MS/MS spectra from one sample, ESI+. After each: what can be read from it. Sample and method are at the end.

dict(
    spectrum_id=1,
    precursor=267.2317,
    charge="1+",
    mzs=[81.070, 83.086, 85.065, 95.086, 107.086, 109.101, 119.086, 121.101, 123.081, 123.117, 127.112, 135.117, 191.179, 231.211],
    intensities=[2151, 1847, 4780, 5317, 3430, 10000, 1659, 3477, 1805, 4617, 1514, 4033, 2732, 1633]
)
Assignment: Likely formula C17H30O2 ([M+H]+, ion C17H31O2+). (p = 0.80). Retention 10.5 min.
Peak formulas, by exact mass: 81.070 = C6H9+ (C11H22O2 lost) | 83.086 = C6H11+ (C11H20O2 lost) | 85.065 = C5H9O+ (C12H22O lost) | 95.086 = C7H11+ (C10H20O2 lost) | 107.086 = C8H11+ (C9H20O2 lost) | 109.101 = C8H13+ (C9H18O2 lost) | 119.086 = C9H11+ (C8H20O2 lost) | 127.112 = C8H15O+ (C9H16O lost) | 191.179 = C14H23+ (C3H8O2 lost) | 231.211 = C17H27+ (2 H2O lost)

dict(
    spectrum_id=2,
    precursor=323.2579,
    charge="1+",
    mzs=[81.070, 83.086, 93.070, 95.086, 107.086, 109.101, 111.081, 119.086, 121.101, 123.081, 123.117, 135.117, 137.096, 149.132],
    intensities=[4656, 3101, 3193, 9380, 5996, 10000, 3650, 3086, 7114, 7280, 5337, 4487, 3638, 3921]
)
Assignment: The ion is C20H35O3+. (p = 1.00). Retention 10.3 min.
Peak formulas, by exact mass: 81.070 = C6H9+ | 83.086 = C6H11+ | 93.070 = C7H9+ | 95.086 = C7H11+ | 107.086 = C8H11+ | 109.101 = C8H13+ | 111.081 = C7H11O+ | 119.086 = C9H11+ | 149.132 = C11H17+ (C9H18O3 lost)

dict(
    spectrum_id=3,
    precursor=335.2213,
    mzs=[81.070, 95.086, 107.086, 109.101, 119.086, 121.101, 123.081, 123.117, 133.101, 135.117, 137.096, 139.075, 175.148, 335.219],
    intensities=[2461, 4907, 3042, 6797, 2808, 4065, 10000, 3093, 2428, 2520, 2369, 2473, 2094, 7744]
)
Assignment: Unassigned. Retention 10.3 min.

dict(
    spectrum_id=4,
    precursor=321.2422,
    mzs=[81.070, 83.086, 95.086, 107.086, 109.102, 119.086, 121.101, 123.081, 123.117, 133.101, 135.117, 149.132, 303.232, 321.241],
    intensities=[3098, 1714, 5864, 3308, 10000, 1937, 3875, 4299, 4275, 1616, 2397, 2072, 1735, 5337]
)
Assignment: No confident match or formula. Retention 10.3 min.

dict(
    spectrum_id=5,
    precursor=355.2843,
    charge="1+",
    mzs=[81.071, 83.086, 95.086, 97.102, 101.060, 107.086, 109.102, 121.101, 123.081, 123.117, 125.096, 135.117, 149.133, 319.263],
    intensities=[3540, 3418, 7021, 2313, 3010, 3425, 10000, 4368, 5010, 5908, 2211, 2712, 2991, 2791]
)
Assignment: Level 3: related to FA 20:2, with +CH2O2 (+46.0055 Da). Formula C21H38O4, [M+H]+. The formula is firmer than the structure. Retention 10.4 min.
Peak formulas, by exact mass: 81.071 = C6H9+ | 83.086 = C6H11+ | 95.086 = C7H11+ | 97.102 = C7H13+ | 107.086 = C8H11+ | 109.102 = C8H13+ | 149.133 = C11H17+

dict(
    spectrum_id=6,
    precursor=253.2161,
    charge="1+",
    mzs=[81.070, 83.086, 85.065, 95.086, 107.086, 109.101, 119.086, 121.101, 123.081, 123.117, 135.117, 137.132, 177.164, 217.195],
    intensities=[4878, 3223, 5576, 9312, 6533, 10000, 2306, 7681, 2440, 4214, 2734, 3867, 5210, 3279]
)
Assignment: The ion is C16H29O2+. (p = 1.00). Retention 10.3 min.
Peak formulas, by exact mass: 81.070 = C6H9+ (C10H20O2 lost) | 83.086 = C6H11+ (C10H18O2 lost) | 85.065 = C5H9O+ (C11H20O lost) | 95.086 = C7H11+ (C9H18O2 lost) | 107.086 = C8H11+ (C8H18O2 lost) | 109.101 = C8H13+ (C8H16O2 lost) | 119.086 = C9H11+ (C7H18O2 lost) | 137.132 = C10H17+ (C6H12O2 lost) | 177.164 = C13H21+ (C3H8O2 lost) | 217.195 = C16H25+ (2 H2O lost)

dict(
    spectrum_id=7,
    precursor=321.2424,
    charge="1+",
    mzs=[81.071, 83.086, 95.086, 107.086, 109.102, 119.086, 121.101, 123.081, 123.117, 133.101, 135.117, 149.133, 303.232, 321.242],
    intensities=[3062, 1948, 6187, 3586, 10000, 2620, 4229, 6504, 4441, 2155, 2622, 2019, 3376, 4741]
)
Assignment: The ion is C20H33O3+. (p = 1.00). Retention 10.4 min.
Peak formulas, by exact mass: 81.071 = C6H9+ | 83.086 = C6H11+ | 95.086 = C7H11+ | 107.086 = C8H11+ | 109.102 = C8H13+ | 119.086 = C9H11+ | 149.133 = C11H17+ (C9H16O3 lost) | 303.232 = C20H31O2+ (H2O lost) | 321.242 = precursor

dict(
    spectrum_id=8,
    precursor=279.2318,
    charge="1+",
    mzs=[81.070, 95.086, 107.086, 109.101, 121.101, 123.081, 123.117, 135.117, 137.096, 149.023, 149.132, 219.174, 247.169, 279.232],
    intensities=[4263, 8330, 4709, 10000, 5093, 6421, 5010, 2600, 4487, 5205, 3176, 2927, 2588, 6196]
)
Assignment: The ion is C18H31O2+. (p = 0.99). Retention 10.2 min.
Chance of each structure for C18H30O2 [M+H]+: CC(=O)C=CC1C(C)(O)CCC2C(C)(C)CCCC21C: 0.04 | CC(=O)C=CC1(O)C(C)CCC2C(C)(C)CCCC21C: 0.03 | CC1CCC2(O1)C(C)C(=O)CC1C(C)(C)CCCC12C: 0.03 | not listed: 0.90
Peak formulas, by exact mass: 81.070 = C6H9+ (C12H22O2 lost) | 95.086 = C7H11+ (C11H20O2 lost) | 107.086 = C8H11+ (C10H20O2 lost) | 109.101 = C8H13+ (C10H18O2 lost) | 149.132 = C11H17+ (C7H14O2 lost) | 219.174 = C15H23O+ (C3H8O lost) | 279.232 = precursor

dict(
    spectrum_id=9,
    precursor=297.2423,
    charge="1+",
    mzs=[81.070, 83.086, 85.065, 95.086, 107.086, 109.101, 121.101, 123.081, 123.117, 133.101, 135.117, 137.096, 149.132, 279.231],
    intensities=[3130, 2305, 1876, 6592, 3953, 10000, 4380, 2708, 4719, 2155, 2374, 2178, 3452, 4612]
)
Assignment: The ion is C18H33O3+. (p = 1.00). Retention 10.3 min.
Peak formulas, by exact mass: 81.070 = C6H9+ | 83.086 = C6H11+ | 85.065 = C5H9O+ | 95.086 = C7H11+ | 107.086 = C8H11+ (C10H22O3 lost) | 109.101 = C8H13+ (C10H20O3 lost) | 149.132 = C11H17+ (C7H16O3 lost)

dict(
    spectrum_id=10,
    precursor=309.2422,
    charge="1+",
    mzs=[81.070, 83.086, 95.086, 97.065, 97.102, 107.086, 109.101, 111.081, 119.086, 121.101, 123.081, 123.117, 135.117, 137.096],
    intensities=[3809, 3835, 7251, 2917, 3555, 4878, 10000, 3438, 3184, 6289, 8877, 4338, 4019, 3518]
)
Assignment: The ion is C19H33O3+. (p = 1.00). Retention 10.2 min.
Peak formulas, by exact mass: 81.070 = C6H9+ | 83.086 = C6H11+ | 95.086 = C7H11+ | 97.065 = C6H9O+ | 97.102 = C7H13+ | 107.086 = C8H11+ | 109.101 = C8H13+ | 111.081 = C7H11O+ (C12H22O2 lost) | 119.086 = C9H11+ (C10H22O3 lost)

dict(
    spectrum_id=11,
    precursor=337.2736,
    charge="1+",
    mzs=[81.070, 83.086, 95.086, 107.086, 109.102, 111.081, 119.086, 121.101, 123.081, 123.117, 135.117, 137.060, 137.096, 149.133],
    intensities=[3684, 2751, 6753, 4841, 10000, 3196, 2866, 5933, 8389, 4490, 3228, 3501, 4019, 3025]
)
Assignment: The ion is C21H37O3+. (p = 0.98). Retention 10.4 min.
Peak formulas, by exact mass: 81.070 = C6H9+ | 83.086 = C6H11+ | 95.086 = C7H11+ | 107.086 = C8H11+ | 109.102 = C8H13+ | 111.081 = C7H11O+ | 119.086 = C9H11+ | 137.060 = C8H9O2+ | 149.133 = C11H17+ (C10H20O3 lost)

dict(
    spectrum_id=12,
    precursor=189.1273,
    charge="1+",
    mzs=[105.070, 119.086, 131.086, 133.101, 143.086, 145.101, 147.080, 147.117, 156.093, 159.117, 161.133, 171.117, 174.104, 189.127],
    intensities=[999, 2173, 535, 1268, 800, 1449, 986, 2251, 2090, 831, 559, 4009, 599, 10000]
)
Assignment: The ion is C13H17O+. (p = 1.00). Retention 10.4 min.
Peak formulas, by exact mass: 105.070 = C8H9+ (C5H8O lost) | 119.086 = C9H11+ (C4H6O lost) | 131.086 = C10H11+ (C3H6O lost) | 143.086 = C11H11+ (C2H6O lost) | 145.101 = C11H13+ (C2H4O lost) | 147.080 = C10H11O+ (C3H6 lost) | 156.093 = C12H12+• | 159.117 = C12H15+ (CH2O lost) | 161.133 = C12H17+ (CO lost) | 171.117 = C13H15+ (H2O lost) | 174.104 = C12H14O+• | 189.127 = precursor

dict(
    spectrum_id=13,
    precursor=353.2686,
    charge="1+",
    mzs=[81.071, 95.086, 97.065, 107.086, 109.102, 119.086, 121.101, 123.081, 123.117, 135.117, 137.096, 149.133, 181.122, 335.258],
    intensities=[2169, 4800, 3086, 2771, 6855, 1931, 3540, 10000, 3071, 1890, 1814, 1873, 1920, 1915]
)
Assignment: Likely formula C21H36O4 ([M+H]+, ion C21H37O4+). (p = 0.75). Retention 10.4 min.
Peak formulas, by exact mass: 81.071 = C6H9+ | 95.086 = C7H11+ | 97.065 = C6H9O+ | 107.086 = C8H11+ | 109.102 = C8H13+ | 119.086 = C9H11+ | 149.133 = C11H17+ | 181.122 = C11H17O2+ (C10H20O2 lost) | 335.258 = C21H35O3+ (H2O lost)

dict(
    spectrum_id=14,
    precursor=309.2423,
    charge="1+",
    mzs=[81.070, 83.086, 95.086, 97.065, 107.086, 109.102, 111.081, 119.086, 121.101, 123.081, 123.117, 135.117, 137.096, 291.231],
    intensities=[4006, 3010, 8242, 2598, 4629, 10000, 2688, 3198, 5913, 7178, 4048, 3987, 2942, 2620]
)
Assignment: The ion is C19H33O3+. (p = 1.00). Retention 10.3 min.
Peak formulas, by exact mass: 81.070 = C6H9+ | 83.086 = C6H11+ | 95.086 = C7H11+ | 97.065 = C6H9O+ | 107.086 = C8H11+ | 109.102 = C8H13+ | 111.081 = C7H11O+ (C12H22O2 lost) | 119.086 = C9H11+ (C10H22O3 lost)

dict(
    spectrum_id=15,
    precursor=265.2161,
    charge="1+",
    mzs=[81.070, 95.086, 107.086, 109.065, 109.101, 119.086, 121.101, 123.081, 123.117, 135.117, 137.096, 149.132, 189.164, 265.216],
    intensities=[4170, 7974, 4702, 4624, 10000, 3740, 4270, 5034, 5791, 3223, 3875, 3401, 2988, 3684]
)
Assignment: The ion is C17H29O2+. (p = 0.99). Retention 10.1 min.
Peak formulas, by exact mass: 81.070 = C6H9+ (C11H20O2 lost) | 95.086 = C7H11+ (C10H18O2 lost) | 107.086 = C8H11+ (C9H18O2 lost) | 109.065 = C7H9O+ (C10H20O lost) | 109.101 = C8H13+ (C9H16O2 lost) | 119.086 = C9H11+ (C8H18O2 lost) | 149.132 = C11H17+ (C6H12O2 lost) | 189.164 = C14H21+ (C3H8O2 lost) | 265.216 = precursor

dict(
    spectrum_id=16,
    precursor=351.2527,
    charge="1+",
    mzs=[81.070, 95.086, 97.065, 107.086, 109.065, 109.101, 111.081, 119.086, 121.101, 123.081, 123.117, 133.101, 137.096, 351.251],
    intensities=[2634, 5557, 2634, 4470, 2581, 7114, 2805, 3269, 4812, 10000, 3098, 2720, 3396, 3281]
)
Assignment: The ion is C21H35O4+. (p = 1.00). Retention 10.2 min.
Chance of each structure: CCC1OC(=O)C(C)C(O)C(C)C(O)C(C)CC(C)C(=O)C(C)=CC1C as [M+H-H2O]+: 0.06 | CCC1OC(=O)C(C)=CC(C)C(O)C(C)CC(C)C(=O)C(C)=CC1C as [M+H]+: 0.04 | not listed: 0.90
Peak formulas, by exact mass: 81.070 = C6H9+ | 95.086 = C7H11+ | 97.065 = C6H9O+ | 107.086 = C8H11+ | 109.065 = C7H9O+ | 109.101 = C8H13+ | 111.081 = C7H11O+ | 119.086 = C9H11+ | 351.251 = precursor

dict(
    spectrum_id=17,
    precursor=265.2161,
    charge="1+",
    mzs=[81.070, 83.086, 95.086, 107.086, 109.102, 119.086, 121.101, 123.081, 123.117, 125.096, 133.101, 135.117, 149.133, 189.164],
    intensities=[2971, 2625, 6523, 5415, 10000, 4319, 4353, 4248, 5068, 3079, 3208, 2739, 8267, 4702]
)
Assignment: The ion is C17H29O2+. (p = 1.00). Retention 10.2 min.
Peak formulas, by exact mass: 81.070 = C6H9+ (C11H20O2 lost) | 83.086 = C6H11+ (C11H18O2 lost) | 95.086 = C7H11+ (C10H18O2 lost) | 107.086 = C8H11+ (C9H18O2 lost) | 109.102 = C8H13+ (C9H16O2 lost) | 119.086 = C9H11+ (C8H18O2 lost) | 125.096 = C8H13O+ (C9H16O lost) | 149.133 = C11H17+ (C6H12O2 lost) | 189.164 = C14H21+ (C3H8O2 lost)

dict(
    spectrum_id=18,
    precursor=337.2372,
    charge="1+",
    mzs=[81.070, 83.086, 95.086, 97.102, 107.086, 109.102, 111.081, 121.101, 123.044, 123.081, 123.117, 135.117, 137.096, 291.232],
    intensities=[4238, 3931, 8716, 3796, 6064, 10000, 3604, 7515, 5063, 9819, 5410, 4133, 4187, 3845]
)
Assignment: The ion is C20H33O4+. (p = 1.00). Retention 10.4 min.
Peak formulas, by exact mass: 81.070 = C6H9+ | 83.086 = C6H11+ | 95.086 = C7H11+ | 97.102 = C7H13+ | 107.086 = C8H11+ | 109.102 = C8H13+ | 111.081 = C7H11O+ | 123.044 = C7H7O2+ | 291.232 = C19H31O2+ (CH2O2 lost)

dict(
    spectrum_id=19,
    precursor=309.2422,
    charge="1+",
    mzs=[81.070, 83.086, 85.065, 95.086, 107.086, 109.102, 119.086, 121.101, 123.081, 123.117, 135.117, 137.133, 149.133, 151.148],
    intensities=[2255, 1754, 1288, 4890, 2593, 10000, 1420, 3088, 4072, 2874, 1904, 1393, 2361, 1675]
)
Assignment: The ion is C19H33O3+. (p = 1.00). Retention 10.4 min.
Peak formulas, by exact mass: 81.070 = C6H9+ | 83.086 = C6H11+ | 85.065 = C5H9O+ | 95.086 = C7H11+ | 107.086 = C8H11+ | 109.102 = C8H13+ | 119.086 = C9H11+ (C10H22O3 lost) | 137.133 = C10H17+ (C9H16O3 lost) | 149.133 = C11H17+ (C8H16O3 lost) | 151.148 = C11H19+ (C8H14O3 lost)

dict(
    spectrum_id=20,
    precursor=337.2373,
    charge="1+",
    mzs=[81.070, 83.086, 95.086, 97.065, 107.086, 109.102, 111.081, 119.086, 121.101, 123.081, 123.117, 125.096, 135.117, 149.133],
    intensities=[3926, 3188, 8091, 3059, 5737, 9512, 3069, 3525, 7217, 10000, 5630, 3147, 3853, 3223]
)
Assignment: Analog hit: FA 18:2;O3 | [M+H-2H2O]+ | delta +44.0262 | +C2H4O. Ion formula C20H33O4+. The scaffold is a hypothesis. Retention 10.3 min.
Peak formulas, by exact mass: 81.070 = C6H9+ | 83.086 = C6H11+ | 95.086 = C7H11+ | 97.065 = C6H9O+ | 107.086 = C8H11+ | 109.102 = C8H13+ | 111.081 = C7H11O+ | 119.086 = C9H11+ | 125.096 = C8H13O+ | 149.133 = C11H17+ (C9H16O4 lost)

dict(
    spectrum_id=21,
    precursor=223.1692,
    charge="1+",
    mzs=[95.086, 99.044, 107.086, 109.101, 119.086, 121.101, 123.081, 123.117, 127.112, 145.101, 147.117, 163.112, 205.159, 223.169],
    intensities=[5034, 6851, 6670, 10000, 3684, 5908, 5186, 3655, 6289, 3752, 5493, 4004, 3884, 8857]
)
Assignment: The ion is C14H23O2+. (p = 1.00). Retention 10.2 min.
Peak formulas, by exact mass: 95.086 = C7H11+ (C7H12O2 lost) | 99.044 = C5H7O2+ (C9H16 lost) | 107.086 = C8H11+ (C6H12O2 lost) | 109.101 = C8H13+ (C6H10O2 lost) | 119.086 = C9H11+ (C5H12O2 lost) | 127.112 = C8H15O+ (C6H8O lost) | 145.101 = C11H13+ (C3H10O2 lost) | 163.112 = C11H15O+ (C3H8O lost) | 205.159 = C14H21O+ (H2O lost) | 223.169 = precursor

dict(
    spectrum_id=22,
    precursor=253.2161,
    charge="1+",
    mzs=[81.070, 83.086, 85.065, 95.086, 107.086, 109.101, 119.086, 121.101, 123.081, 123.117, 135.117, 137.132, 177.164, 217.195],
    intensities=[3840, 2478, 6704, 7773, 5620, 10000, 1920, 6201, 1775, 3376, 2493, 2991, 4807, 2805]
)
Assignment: The ion is C16H29O2+. (p = 0.98). Retention 10.2 min.
Peak formulas, by exact mass: 81.070 = C6H9+ (C10H20O2 lost) | 83.086 = C6H11+ (C10H18O2 lost) | 85.065 = C5H9O+ (C11H20O lost) | 95.086 = C7H11+ (C9H18O2 lost) | 107.086 = C8H11+ (C8H18O2 lost) | 109.101 = C8H13+ (C8H16O2 lost) | 119.086 = C9H11+ (C7H18O2 lost) | 137.132 = C10H17+ (C6H12O2 lost) | 177.164 = C13H21+ (C3H8O2 lost) | 217.195 = C16H25+ (2 H2O lost)

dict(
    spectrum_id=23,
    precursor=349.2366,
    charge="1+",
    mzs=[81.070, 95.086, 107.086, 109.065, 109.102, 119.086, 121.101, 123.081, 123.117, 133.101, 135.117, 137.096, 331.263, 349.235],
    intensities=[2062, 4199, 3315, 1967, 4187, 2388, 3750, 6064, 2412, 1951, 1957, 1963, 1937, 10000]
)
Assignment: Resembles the [M+H-H2O]+ spectrum of FA 18:3;O2 (m/z 293.2111); the precursor differs by +C3H4O. That gives C21H33O4+. The scaffold is a hypothesis. Retention 10.2 min.
Peak formulas, by exact mass: 81.070 = C6H9+ | 95.086 = C7H11+ | 107.086 = C8H11+ | 109.065 = C7H9O+ | 109.102 = C8H13+ | 119.086 = C9H11+ | 349.235 = precursor

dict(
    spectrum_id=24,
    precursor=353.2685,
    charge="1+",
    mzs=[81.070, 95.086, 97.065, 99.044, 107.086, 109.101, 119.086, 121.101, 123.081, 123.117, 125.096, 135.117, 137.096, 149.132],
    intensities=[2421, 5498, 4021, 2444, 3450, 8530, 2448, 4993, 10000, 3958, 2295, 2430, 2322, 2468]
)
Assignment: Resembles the [M+H]+ spectrum of FA 18:2;O (m/z 297.2424); the precursor differs by +C3H4O. Formula C21H36O4, [M+H]+. The scaffold is a hypothesis. Retention 10.2 min.
Peak formulas, by exact mass: 81.070 = C6H9+ | 95.086 = C7H11+ | 97.065 = C6H9O+ | 107.086 = C8H11+ | 109.101 = C8H13+ | 119.086 = C9H11+ | 125.096 = C8H13O+ | 149.132 = C11H17+

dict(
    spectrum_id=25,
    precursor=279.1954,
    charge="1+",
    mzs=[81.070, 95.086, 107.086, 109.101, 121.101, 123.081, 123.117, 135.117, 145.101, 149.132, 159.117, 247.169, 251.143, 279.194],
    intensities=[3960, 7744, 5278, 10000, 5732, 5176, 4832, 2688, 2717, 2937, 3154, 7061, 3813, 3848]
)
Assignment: The ion is C17H27O3+. (p = 0.96). Retention 10.3 min.
Peak formulas, by exact mass: 81.070 = C6H9+ (C11H18O3 lost) | 95.086 = C7H11+ (C10H16O3 lost) | 107.086 = C8H11+ (C9H16O3 lost) | 109.101 = C8H13+ (C9H14O3 lost) | 145.101 = C11H13+ (C6H14O3 lost) | 149.132 = C11H17+ (C6H10O3 lost) | 159.117 = C12H15+ (C5H12O3 lost) | 247.169 = C16H23O2+ (CH4O lost) | 279.194 = precursor

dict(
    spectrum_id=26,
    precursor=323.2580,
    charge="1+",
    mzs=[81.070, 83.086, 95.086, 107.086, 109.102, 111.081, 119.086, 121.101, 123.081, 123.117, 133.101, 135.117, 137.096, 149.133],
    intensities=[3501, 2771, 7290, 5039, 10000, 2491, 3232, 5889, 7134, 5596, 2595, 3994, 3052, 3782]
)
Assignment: The ion is C20H35O3+. (p = 1.00). Retention 10.4 min.
Peak formulas, by exact mass: 81.070 = C6H9+ | 83.086 = C6H11+ | 95.086 = C7H11+ | 107.086 = C8H11+ | 109.102 = C8H13+ | 111.081 = C7H11O+ | 119.086 = C9H11+ | 149.133 = C11H17+ (C9H18O3 lost)

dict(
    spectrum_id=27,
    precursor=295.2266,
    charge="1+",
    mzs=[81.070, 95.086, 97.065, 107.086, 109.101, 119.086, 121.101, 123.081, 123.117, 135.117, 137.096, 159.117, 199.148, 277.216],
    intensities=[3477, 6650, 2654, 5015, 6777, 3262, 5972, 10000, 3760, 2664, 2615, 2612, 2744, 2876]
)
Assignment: The ion is C18H31O3+. (p = 1.00). Retention 10.4 min.
Peak formulas, by exact mass: 81.070 = C6H9+ | 95.086 = C7H11+ | 97.065 = C6H9O+ (C12H22O2 lost) | 107.086 = C8H11+ (C10H20O3 lost) | 109.101 = C8H13+ (C10H18O3 lost) | 119.086 = C9H11+ (C9H20O3 lost) | 159.117 = C12H15+ (C6H16O3 lost) | 199.148 = C15H19+ (C3H12O3 lost) | 277.216 = C18H29O2+ (H2O lost)

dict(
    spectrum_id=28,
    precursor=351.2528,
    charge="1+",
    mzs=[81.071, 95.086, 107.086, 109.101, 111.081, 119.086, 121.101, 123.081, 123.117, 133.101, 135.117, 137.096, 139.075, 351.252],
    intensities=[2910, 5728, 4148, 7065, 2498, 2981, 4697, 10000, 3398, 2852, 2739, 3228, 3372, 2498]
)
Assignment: The ion is C21H35O4+. (p = 1.00). Retention 10.3 min.
Chance of each structure: CCC1OC(=O)C(C)C(O)C(C)C(O)C(C)CC(C)C(=O)C(C)=CC1C as [M+H-H2O]+: 0.06 | CCC1OC(=O)C(C)=CC(C)C(O)C(C)CC(C)C(=O)C(C)=CC1C as [M+H]+: 0.04 | not listed: 0.90
Peak formulas, by exact mass: 81.071 = C6H9+ | 95.086 = C7H11+ | 107.086 = C8H11+ | 109.101 = C8H13+ | 111.081 = C7H11O+ | 119.086 = C9H11+ | 139.075 = C8H11O2+ | 351.252 = precursor

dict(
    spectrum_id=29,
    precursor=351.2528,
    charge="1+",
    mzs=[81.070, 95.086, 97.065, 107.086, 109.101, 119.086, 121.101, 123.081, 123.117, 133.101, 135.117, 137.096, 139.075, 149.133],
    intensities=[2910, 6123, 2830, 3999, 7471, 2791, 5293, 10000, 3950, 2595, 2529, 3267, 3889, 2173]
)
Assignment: The ion is C21H35O4+. (p = 1.00). Retention 10.5 min.
Chance of each structure: CCC1OC(=O)C(C)C(O)C(C)C(O)C(C)CC(C)C(=O)C(C)=CC1C as [M+H-H2O]+: 0.06 | CCC1OC(=O)C(C)=CC(C)C(O)C(C)CC(C)C(=O)C(C)=CC1C as [M+H]+: 0.04 | not listed: 0.90
Peak formulas, by exact mass: 81.070 = C6H9+ | 95.086 = C7H11+ | 97.065 = C6H9O+ | 107.086 = C8H11+ | 109.101 = C8H13+ | 119.086 = C9H11+ | 139.075 = C8H11O2+ | 149.133 = C11H17+

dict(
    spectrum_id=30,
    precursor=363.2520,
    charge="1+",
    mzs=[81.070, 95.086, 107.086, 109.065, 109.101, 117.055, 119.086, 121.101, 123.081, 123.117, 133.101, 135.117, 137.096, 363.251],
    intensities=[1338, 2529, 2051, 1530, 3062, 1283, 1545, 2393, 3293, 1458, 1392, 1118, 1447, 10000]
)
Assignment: Not annotated. Retention 10.2 min.

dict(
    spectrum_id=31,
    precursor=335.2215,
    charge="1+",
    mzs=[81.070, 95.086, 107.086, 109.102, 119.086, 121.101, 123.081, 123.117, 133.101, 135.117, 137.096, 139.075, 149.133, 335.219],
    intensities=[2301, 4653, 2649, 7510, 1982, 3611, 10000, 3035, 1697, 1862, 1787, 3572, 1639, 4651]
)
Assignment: The ion is C20H31O4+. (p = 0.98). Retention 10.4 min.
Peak formulas, by exact mass: 81.070 = C6H9+ | 95.086 = C7H11+ | 107.086 = C8H11+ | 109.102 = C8H13+ | 119.086 = C9H11+ | 139.075 = C8H11O2+ (C12H20O2 lost) | 149.133 = C11H17+ (C9H14O4 lost) | 335.219 = precursor

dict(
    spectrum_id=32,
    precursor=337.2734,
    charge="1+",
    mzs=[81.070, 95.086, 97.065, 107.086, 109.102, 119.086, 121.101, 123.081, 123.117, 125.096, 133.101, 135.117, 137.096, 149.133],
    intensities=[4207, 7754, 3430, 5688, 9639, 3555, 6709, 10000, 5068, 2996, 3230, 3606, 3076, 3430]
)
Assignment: The ion is C21H37O3+. (p = 1.00). Retention 10.3 min.
Peak formulas, by exact mass: 81.070 = C6H9+ | 95.086 = C7H11+ | 97.065 = C6H9O+ | 107.086 = C8H11+ | 109.102 = C8H13+ | 119.086 = C9H11+ | 125.096 = C8H13O+ | 149.133 = C11H17+ (C10H20O3 lost)

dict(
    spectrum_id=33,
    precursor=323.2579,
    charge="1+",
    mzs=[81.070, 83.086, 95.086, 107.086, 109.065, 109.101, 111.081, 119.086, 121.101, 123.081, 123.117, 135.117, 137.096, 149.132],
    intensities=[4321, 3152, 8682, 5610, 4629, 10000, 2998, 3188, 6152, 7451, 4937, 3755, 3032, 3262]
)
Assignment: The ion is C20H35O3+. (p = 1.00). Retention 10.2 min.
Peak formulas, by exact mass: 81.070 = C6H9+ | 83.086 = C6H11+ | 95.086 = C7H11+ | 107.086 = C8H11+ | 109.065 = C7H9O+ | 109.101 = C8H13+ | 111.081 = C7H11O+ | 119.086 = C9H11+ | 149.132 = C11H17+ (C9H18O3 lost)

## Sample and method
Source given for the study: environmental samples
MS platform: Q Exactive
Sample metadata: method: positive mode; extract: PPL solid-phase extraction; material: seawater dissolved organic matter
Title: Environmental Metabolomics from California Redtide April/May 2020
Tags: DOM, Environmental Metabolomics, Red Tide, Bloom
